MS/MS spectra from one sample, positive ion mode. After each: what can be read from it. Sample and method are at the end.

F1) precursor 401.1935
large (> 15 %): 243.1358 [C14H20NaO2+]; 261.1464 [C14H22NaO3+]; 401.1935 [C21H30NaO6+ (precursor)] | small (≤ 15 %): 81.0700 [C6H9+]; 93.0700 [C7H9+]; 95.0856 [C7H11+]; 109.1013 [C8H13+]; 133.1014 [C10H13+]; 163.0367 [C7H8NaO3+]; 244.1390; 262.1499; 317.1382 [C18H21O5+ (loss of C3H9NaO)]; 335.1489 [C18H23O6+ (loss of C3H7Na)]; 383.1833 [C21H28NaO5+ (loss of H2O)]
-> Ion C21H30NaO6+, likely [M+Na]+ of C21H30O6; structure open. Observed at 4.2 min.

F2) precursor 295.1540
large (> 15 %): 95.0856 [C7H11+]; 153.0547 [C8H9O3+] | small (≤ 15 %): 67.0544 [C5H7+]; 81.0700 [C6H9+]; 93.0700 [C7H9+]; 95.0492 [C6H7O+]; 107.0856 [C8H11+]; 109.1012 [C8H13+]; 119.0856 [C9H11+]; 121.1013; 123.0806 [C8H11O+]; 135.1169 [C10H15+]; 154.0581; 171.1169 [C13H15+]; 185.1326 [C14H17+]; 199.1120 [C14H15O+ (loss of C2H8O4)]; 213.1275 [C15H17O+ (loss of CH6O4)]; 231.1380 [C15H19O2+ (loss of CH2O2 + H2O)]; 241.1225 [C16H17O2+ (loss of 3 H2O)]; 249.1482 [C15H21O3+ (loss of CH2O2)]; 259.1328 [C16H19O3+ (loss of 2 H2O)]; 277.1443 [C16H21O4+ (loss of H2O)]; 277.2162; 295.1562 [C16H23O5+ (precursor)]
-> Ion C16H23O5+, likely [M+H]+ of C16H22O5; structure open. Observed at 4.2 min.

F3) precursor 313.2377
large (> 15 %): 67.0544 [C5H7+]; 79.0543 [C6H7+]; 81.0700 [C6H9+]; 93.0700 [C7H9+]; 95.0856 [C7H11+]; 99.0441 [C5H7O2+]; 105.0699 [C8H9+]; 107.0856 [C8H11+]; 109.1013 [C8H13+]; 119.0856 [C9H11+]; 121.1013; 123.1169 [C9H15+]; 131.0856 [C10H11+]; 133.1013 [C10H13+]; 135.0806 [C9H11O+]; 135.1169 [C10H15+]; 145.1014 [C11H13+]; 147.1169 [C11H15+]; 149.0962 [C10H13O+]; 149.1325 [C11H17+]; 153.0547 [C8H9O3+]; 153.0908 [C9H13O2+]; 163.1118 [C11H15O+]; 163.1483 [C12H19+]; 167.1067 [C10H15O2+]; 168.1017; 181.1224 [C11H17O2+]; 195.1378 [C12H19O2+]; 241.1953 [C18H25+ (loss of H8O4)]; 243.1381; 261.1486; 277.2164 [C18H29O2+ (loss of 2 H2O)]; 279.1593 | small (≤ 15 %): 120.0445; 221.1536; 259.2058 [C18H27O+ (loss of 3 H2O)]
-> The ion is C18H33O4+. Observed at 4.2 min.

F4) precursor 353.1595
large (> 15 %): 85.0285 [C4H5O2+]; 99.0442 [C5H7O2+]; 119.0856 [C9H11+]; 133.1013 [C10H13+]; 141.0184 [C6H5O4+]; 145.1012 [C11H13+]; 157.1012 [C12H13+]; 159.1170 [C12H15+]; 161.0962 [C11H13O+]; 173.0962 [C12H13O+]; 175.1119 [C12H15O+]; 177.1275 [C12H17O+]; 179.1067 [C11H15O2+]; 193.1221 [C12H17O2+]; 199.1120 [C14H15O+]; 203.1068 [C13H15O2+]; 211.1121 [C15H15O+]; 215.1068 [C14H15O2+]; 221.1169 [C13H17O3+]; 225.1274 [C16H17O+]; 229.1223 [C15H17O2+]; 253.1225 [C17H17O2+]; 257.1175 [C16H17O3+ (loss of C2H8O4)]; 271.1331 [C17H19O3+ (loss of CH6O4)]; 281.1174 [C18H17O3+ (loss of H8O4)]; 289.1436 [C17H21O4+ (loss of CH2O2 + H2O)]; 299.1279 [C18H19O4+ (loss of 3 H2O)]; 307.1540 [C17H23O5+ (loss of CH2O2)]; 317.1385 [C18H21O5+ (loss of 2 H2O)]; 335.1488 [C18H23O6+ (loss of H2O)] | small (≤ 15 %): 143.0856 [C11H11+]; 163.1119 [C11H15O+]; 217.1222 [C14H17O2+]; 233.1175 [C14H17O3+]; 239.1064 [C16H15O2+]; 243.1381 [C16H19O2+]
-> Ion C18H25O7+, likely [M+H]+ of C18H24O7; structure open. Observed at 4.2 min.

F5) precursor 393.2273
large (> 15 %): 71.0493 [C4H7O+]; 81.0700 [C6H9+]; 85.0285 [C4H5O2+]; 95.0492 [C6H7O+]; 95.0856 [C7H11+]; 107.0857 [C8H11+]; 109.1012 [C8H13+]; 119.0856 [C9H11+]; 123.0441 [C7H7O2+]; 125.0963 [C8H13O+]; 133.1013 [C10H13+]; 145.1013 [C11H13+]; 157.1012 [C12H13+]; 159.1168 [C12H15+]; 161.0961 [C11H13O+]; 173.0963 [C12H13O+]; 187.1483 [C14H19+]; 203.1433 [C14H19O+]; 211.1122 [C15H15O+]; 215.1432 [C15H19O+]; 227.1431 [C16H19O+]; 237.1278; 255.1380; 279.1746 [C20H23O+]; 287.1645 [C18H23O3+]; 297.1851 [C20H25O2+ (loss of C2H8O4)]; 311.1638 [C20H23O3+ (loss of C2H10O3)]; 325.1799 [C21H25O3+ (loss of CH8O3)]; 329.1750 [C20H25O4+ (loss of C2H8O2)]; 335.1486 [C18H23O6+ (loss of C4H10)]; 347.1857 [C20H27O5+ (loss of C2H6O)]; 357.1689; 357.2067 [C22H29O4+ (loss of 2 H2O)]; 375.1799; 375.2173 [C22H31O5+ (loss of H2O)]; 393.2286 [C22H33O6+ (precursor)]
-> The ion is C22H33O6+. Observed at 4.2 min.

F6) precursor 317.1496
large (> 15 %): 120.0445 [C7H6NO+]; 156.1020 [C8H14NO2+]; 186.0551 [C11H8NO2+]; 204.0656 [C11H10NO3+]; 255.1492 [C16H19N2O+ (loss of CH2O3)]; 317.1495 [C17H21N2O4+ (precursor)] | small (≤ 15 %): 86.0965 [C5H12N+]; 162.0550 [C9H8NO2+]; 180.1021 [C10H14NO2+]; 187.0585; 199.0867 [C12H11N2O+]; 238.1227 [C16H16NO+ (loss of CH5NO3)]; 254.1177 [C16H16NO2+ (loss of CH5NO2)]; 271.1443 [C16H19N2O2+ (loss of CH2O2)]; 272.1273 [C16H18NO3+ (loss of CH3NO)]; 299.1391 [C17H19N2O3+ (loss of H2O)]; 300.1219
-> The ion is C17H21N2O4+. Observed at 4.2 min.

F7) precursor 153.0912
large (> 15 %): 97.0285 [C5H5O2+ (loss of C4H8)]; 107.0856 [C8H11+ (loss of CH2O2)]; 111.0805 [C7H11O+ (loss of C2H2O)]; 125.0961 [C8H13O+ (loss of CO)]; 135.0805 [C9H11O+ (loss of H2O)]; 153.0910 [C9H13O2+ (precursor)] | small (≤ 15 %): 55.0182 [C3H3O+ (loss of C6H10O)]; 67.0544 [C5H7+ (loss of C4H6O2)]; 69.0336 [C4H5O+ (loss of C5H8O)]; 69.0700 [C5H9+ (loss of C4H4O2)]; 79.0543 [C6H7+ (loss of C3H6O2)]; 81.0699 [C6H9+ (loss of C3H4O2)]; 83.0491 [C5H7O+ (loss of C4H6O)]; 86.0965; 91.0543 [C7H7+ (loss of C2H6O2)]; 93.0699 [C7H9+ (loss of C2H4O2)]; 97.0648 [C6H9O+ (loss of C3H4O)]; 107.0491 [C7H7O+ (loss of C2H6O)]; 109.0649 [C7H9O+ (loss of C2H4O)]; 110.0602; 111.0441 [C6H7O2+ (loss of C3H6)]; 112.0394; 112.0838; 115.0390; 125.0600 [C7H9O2+ (loss of C2H4)]; 126.0913; 135.0447; 136.0840
-> The ion is C9H13O2+. Observed at 4.2 min.

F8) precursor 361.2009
large (> 15 %): 81.0700 [C6H9+]; 83.0492 [C5H7O+]; 85.0285 [C4H5O2+]; 87.0441 [C4H7O2+]; 93.0700 [C7H9+]; 95.0492 [C6H7O+]; 95.0856 [C7H11+]; 107.0856 [C8H11+]; 109.0649 [C7H9O+]; 109.1013 [C8H13+]; 119.0856 [C9H11+]; 121.1012; 123.0441 [C7H7O2+]; 133.1013 [C10H13+]; 141.0547 [C7H9O3+]; 145.1013 [C11H13+]; 147.1169 [C11H15+]; 157.1013 [C12H13+]; 159.1169 [C12H15+]; 161.0598 [C10H9O2+]; 175.1482 [C13H19+]; 177.0913 [C11H13O2+]; 179.0704 [C10H11O3+]; 185.1326 [C14H17+]; 187.1484 [C14H19+]; 203.1433 [C14H19O+]; 215.1432 [C15H19O+]; 221.1536 [C14H21O2+]; 227.1075 [C15H15O2+]; 297.1849 [C20H25O2+ (loss of CH2O2 + H2O)]; 307.1695 [C21H23O2+ (loss of 3 H2O)]; 325.1799 [C21H25O3+ (loss of 2 H2O)]; 343.1904 [C21H27O4+ (loss of H2O)]; 361.2006 [C21H29O5+ (precursor)] | small (≤ 15 %): 140.0707; 201.0913 [C13H13O2+]
-> The ion is C21H29O5+. Likely class: Prenol lipids. Observed at 4.2 min.

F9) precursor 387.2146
large (> 15 %): 247.1670 [C14H24NaO2+]; 387.2143 [C21H32NaO5+ (precursor)] | small (≤ 15 %): 139.0731 [C6H12NaO2+]; 163.0366 [C7H8NaO3+]; 229.1565 [C14H22NaO+]; 248.1704
-> Ion C21H32NaO5+, likely [M+Na]+ of C21H32O5; structure open. Observed at 4.2 min.
Ranked candidates for C21H32O5 [M+Na]+: Talarolutin B, CC1CC(=O)C2=C(O1)OC1(C)CCC3C(C)(C)C(O)CC(O)C3(C)C1C2 0.21; Tricycloalternarene 6a, CC(CCC(O)C(C)(C)O)C1=CCC2(C)OC3=C(CC12)C(=O)CCC3O 0.11; Tricycloalternarene E, CC(CO)CCCC(C)C1=CCC2(C)OC3=C(CC12O)C(=O)C(O)CC3 0.11; Tricycloalternarene 6b, CC(CCC(O)C(C)(C)O)C1=CCC2(C)OC3=C(CC12)C(=O)C(O)CC3 0.08; other 0.49

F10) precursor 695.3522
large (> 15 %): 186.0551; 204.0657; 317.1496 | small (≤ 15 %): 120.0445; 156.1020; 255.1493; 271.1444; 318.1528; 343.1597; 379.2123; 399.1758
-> Unassigned. Observed at 4.2 min.

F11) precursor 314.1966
large (> 15 %): 97.1013 [C7H13+]; 155.0703 [C8H11O3+]; 173.0962; 173.1325 [C13H17+]; 187.1482 [C14H19+]; 215.1432 [C15H19O+ (loss of CH9NO4)]; 233.1537 [C15H21O2+ (loss of CH7NO3)]; 243.1381 [C16H19O2+ (loss of H9NO3)]; 251.1642 [C15H23O3+ (loss of CH5NO2)]; 261.1486 [C16H21O3+ (loss of 2 H2O + NH3)]; 279.1591 [C16H23O4+ (loss of H2O + NH3)]; 297.1695 [C16H25O5+ (loss of NH3)] | small (≤ 15 %): 55.0546 [C4H7+]; 81.0699 [C6H9+]; 95.0856 [C7H11+]; 107.0856 [C8H11+]; 109.1012 [C8H13+]; 119.0856 [C9H11+]; 121.1013; 133.1012 [C10H13+]; 139.0755 [C8H11O2+]; 145.1012 [C11H13+]; 159.1167 [C12H15+]; 165.0911 [C10H13O2+]; 197.1326 [C15H17+]; 201.1276 [C14H17O+]; 205.1226 [C13H17O2+]; 205.1588 [C14H21O+]; 219.1380 [C14H19O2+ (loss of C2H9NO3)]; 221.1173 [C13H17O3+ (loss of C3H11NO2)]; 224.1646 [C13H22NO2+ (loss of C3H6O3)]; 234.1572; 244.1417; 252.1677; 262.1519; 268.1908 [C15H26NO3+ (loss of CH2O2)]
-> The ion is C16H28NO5+. Observed at 4.2 min.

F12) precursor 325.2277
large (> 15 %): 86.0965 [C5H12N+]; 91.0543 [C7H7+ benzyl/tropylium]; 233.1650 [C14H21N2O+ (loss of C7H8)]; 325.2271 [C21H29N2O+ (precursor)] | small (≤ 15 %): 84.0808 [C5H10N+]
-> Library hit: Denatonium; C21H29N2O; [M]+; CC[N+](CC)(CC(=O)Nc1c(C)cccc1C)Cc1ccccc1. A positional isomer or stereoisomer could give the same spectrum. Observed at 4.3 min.

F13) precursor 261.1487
large (> 15 %): 173.0962 [C12H13O+ (loss of C4H8O2)]; 215.1432 [C15H19O+ (loss of CH2O2)]; 243.1381 [C16H19O2+ (loss of H2O)]; 261.1486 [C16H21O3+ (precursor)] | small (≤ 15 %): 97.0649; 107.0856 [C8H11+]; 145.1013 [C11H13+]; 157.1013 [C12H13+]; 159.0806 [C11H11O+]; 174.0995; 183.1169 [C14H15+ (loss of C2H6O3)]; 187.1482 [C14H19+ (loss of C2H2O3)]; 197.1326 [C15H17+ (loss of CH2O2 + H2O)]; 201.1275 [C14H17O+ (loss of C2H4O2)]; 225.1275 [C16H17O+ (loss of 2 H2O)]; 244.1416
-> Level 3: related to the [M+H]+ ion of Terrecyclic Acid, C=C1C(=O)CC2C3CCC(C(=O)O)C12CC3(C)C, with +C (+12.0000 Da). That gives C16H20O3 ([M+H]+). The formula is firmer than the structure. May be an in-source fragment of F11. Observed at 4.3 min.

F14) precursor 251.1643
large (> 15 %): 55.0546 [C4H7+]; 97.1013 [C7H13+]; 155.0703 [C8H11O3+ (loss of C7H12)]; 173.1326 [C13H17+ (loss of C2H6O3)]; 187.1483 [C14H19+ (loss of CH2O2 + H2O)]; 205.1588 [C14H21O+ (loss of CH2O2)]; 233.1537 [C15H21O2+ (loss of H2O)]; 251.1637 [C15H23O3+ (precursor)] | small (≤ 15 %): 69.0700 [C5H9+]; 81.0700 [C6H9+]; 93.0699 [C7H9+]; 95.0856 [C7H11+]; 105.0700 [C8H9+]; 107.0856 [C8H11+]; 109.0649 [C7H9O+]; 109.1012 [C8H13+]; 119.0856 [C9H11+]; 121.1013; 131.0857 [C10H11+]; 133.1013 [C10H13+]; 135.0806 [C9H11O+]; 137.0599 [C8H9O2+]; 137.0962 [C9H13O+]; 145.1012 [C11H13+]; 147.1169 [C11H15+]; 149.0963 [C10H13O+]; 163.1483 [C12H19+ (loss of C3H4O3)]; 165.0911 [C10H13O2+ (loss of C5H10O)]; 167.0704 [C9H11O3+ (loss of C6H12)]; 177.0912 [C11H13O2+ (loss of C4H10O)]; 181.0862 [C10H13O3+ (loss of C5H10)]; 191.1431 [C13H19O+ (loss of C2H4O2)]; 193.1225 [C12H17O2+ (loss of C3H6O)]; 206.1175; 215.1434 [C15H19O+ (loss of 2 H2O)]; 234.1572
-> The ion is C15H23O3+. Observed at 4.3 min.

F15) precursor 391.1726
large (> 15 %): 359.1466 [C18H24NaO6+ (loss of CH4O)]; 391.1724 [C19H28NaO7+ (precursor)] | small (≤ 15 %): 149.0234 [C8H5O3+]; 168.1020; 184.0972; 360.1499; 373.1622 [C19H26NaO6+ (loss of H2O)]; 373.2022
-> Ion C19H28NaO7+, likely [M+Na]+ of C19H28O7; structure open. Observed at 4.3 min.

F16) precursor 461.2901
large (> 15 %): 85.0648 [C5H9O+]; 113.0598 [C6H9O2+]; 265.1589; 283.1696 [C19H23O2+]; 295.2057 [C21H27O+]; 311.2007 [C21H27O2+]; 337.2162; 389.2476 [C27H33O2+ (loss of H8O4)]; 407.2581 [C27H35O3+ (loss of 3 H2O)]; 425.2684 [C27H37O4+ (loss of 2 H2O)]; 426.2717; 443.2790 [C27H39O5+ (loss of H2O)]; 461.2899 [C27H41O6+ (precursor)] | small (≤ 15 %): 67.0544 [C5H7+]; 95.0492 [C6H7O+]; 95.0856 [C7H11+]; 97.0649 [C6H9O+]; 109.0649 [C7H9O+]; 119.0855 [C9H11+]; 121.0648 [C8H9O+]; 123.0805 [C8H11O+]; 161.0962 [C11H13O+]; 168.1020; 171.1169 [C13H15+]; 173.0962 [C12H13O+]; 227.1431 [C16H19O+]; 250.1805; 293.1893; 313.2163 [C21H29O2+]; 349.2160 [C24H29O2+]; 357.2060 [C22H29O4+]; 367.2266 [C24H31O3+ (loss of C3H10O3)]; 385.2375 [C24H33O4+ (loss of C3H8O2)]; 408.2608; 424.2558; 444.2823
-> The ion is C27H41O6+. Observed at 4.3 min.

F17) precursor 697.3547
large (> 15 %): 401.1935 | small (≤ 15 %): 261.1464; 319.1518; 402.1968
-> Not annotated. Observed at 4.3 min.

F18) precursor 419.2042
large (> 15 %): 249.1828 [C14H26NaO2+]; 362.1053; 363.1131; 373.1985 [C20H30NaO5+ (loss of CH2O2)]; 383.1827; 401.1940 [C21H30NaO6+ (loss of H2O)] | small (≤ 15 %): 132.0656; 134.0965; 143.0816; 155.0680 [C6H12NaO3+]; 193.0475 [C8H10NaO4+]; 237.0736 [C10H14NaO5+]; 251.0893 [C11H16NaO5+]; 261.1468 [C14H22NaO3+]; 263.1624 [C14H24NaO3+]; 264.1656; 324.1030; 364.1164; 374.2027; 378.0509; 402.1961
-> Ion C21H32NaO7+, likely [M+Na]+ of C21H32O7; structure open. Observed at 4.3 min.

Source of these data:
Sample origin: Alternaria
Mass spectrometer: Q Exactive
Run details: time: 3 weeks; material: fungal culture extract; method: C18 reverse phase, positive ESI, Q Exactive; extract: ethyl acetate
Title: Chemical and Genetic Fungal Diversity
